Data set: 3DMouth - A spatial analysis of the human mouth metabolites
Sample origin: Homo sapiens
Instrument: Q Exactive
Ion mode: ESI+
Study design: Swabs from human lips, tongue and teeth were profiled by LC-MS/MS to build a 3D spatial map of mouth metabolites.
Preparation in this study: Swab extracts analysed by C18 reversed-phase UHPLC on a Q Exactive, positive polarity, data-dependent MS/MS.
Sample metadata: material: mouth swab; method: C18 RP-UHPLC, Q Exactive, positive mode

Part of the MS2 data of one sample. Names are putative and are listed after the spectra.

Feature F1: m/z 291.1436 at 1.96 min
strong (>30%): 83.0496 [C5H7O+] 101.0600 [C5H9O2+] 102.0917 111.0442 [C6H7O2+] 123.1169 [C9H15+] 129.0546 [C6H9O3+] 155.0699 173.0808 [C8H13O4+] 193.1382 202.1072 291.1437 [C13H23O7+ (precursor)]
medium (5-30%): 81.0706 [C6H9+] 89.0610 112.0480 123.0819 130.0586 139.0757 [C8H11O2+] 145.0513 147.0670 174.0865 185.0810 [C9H13O4+] 217.1069 [C10H17O5+ loss of C3H6O2] 229.1105 273.1361
weak (<5%): 99.0450 [C5H7O2+] 149.0726 157.0875 273.0679
Feature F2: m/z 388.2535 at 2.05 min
strong (>30%): 89.0601 [C4H9O2+] 133.0858
medium (5-30%): 90.0633 134.0891 177.1119 [C8H17O4+] 371.2269 [C16H35O9+ loss of NH3] 372.2304
weak (<5%): 87.0445 [C4H7O2+] 107.0704 178.1154 221.1381 283.1747 327.2003
Feature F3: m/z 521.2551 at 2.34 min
strong (>30%): 521.2558 [C22H42NaO12+ (precursor)]
medium (5-30%): 239.0884 [C10H16NaO5+]
weak (<5%): 89.0611 133.0866 305.0519 323.0684
Feature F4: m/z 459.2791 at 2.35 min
strong (>30%): 89.0601 [C4H9O2+] 133.0858
medium (5-30%): 87.0445 [C4H7O2+] 177.1118 [C8H17O4+]
weak (<5%): 90.0634 107.0705 [C4H11O3+] 134.0892
Feature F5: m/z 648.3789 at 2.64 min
strong (>30%): 87.0445 [C4H7O2+] 89.0601 [C4H9O2+] 99.0444 [C5H7O2+] 133.0859
medium (5-30%): 83.0496 [C5H7O+] 107.0706 [C4H11O3+] 111.0456 125.0613 131.0703 [C6H11O3+] 155.0722 173.0806 [C8H13O4+] 177.1120 [C8H17O4+] 631.3525 [C28H55O15+ loss of NH3] 632.3558
weak (<5%): 90.0644 95.0504 129.0562 134.0895 137.0600 175.0992 195.1228 199.0959 [C10H15O4+] 217.1068 243.1225 261.1328 287.1482 305.1583 349.1912

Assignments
F1 (291.1436): Ion formula C13H23O7+; adduct and structure open.
Possible structures (probability): O=C(CCCCC(=O)OCC1CO1)OCCOCCO as [M+H]+ (in silico) (0.06) | O=C(CCCCC(=O)OCC(O)CO)OCCOCCO as [M+H-H2O]+ (0.05) | none of these (0.89)
F2 (388.2535): Octaethylene glycol, OCCOCCOCCOCCOCCOCCOCCOCCO; C16H34O9, [M+NH4]+. No standard was run.
Possible structures for C16H34O9 [M+NH4]+ (probability): Octaethylene glycol, OCCOCCOCCOCCOCCOCCOCCOCCO (0.90) | none of these (0.10)
F3 (521.2551): Ion C22H42NaO12+, likely [M+Na]+ of C22H42O12; structure open. Another ion of the same compound would help confirm this. Estimated probability 0.92.
F4 (459.2791): Formula C20H42O11, ion [M+H]+. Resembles decaethylene glycol (OCCOCCOCCOCCOCCOCCOCCOCCOCCOCCO) but not peak for peak; possibly an isomer.
F5 (648.3789): Ion formula C28H58NO15+; adduct and structure open.
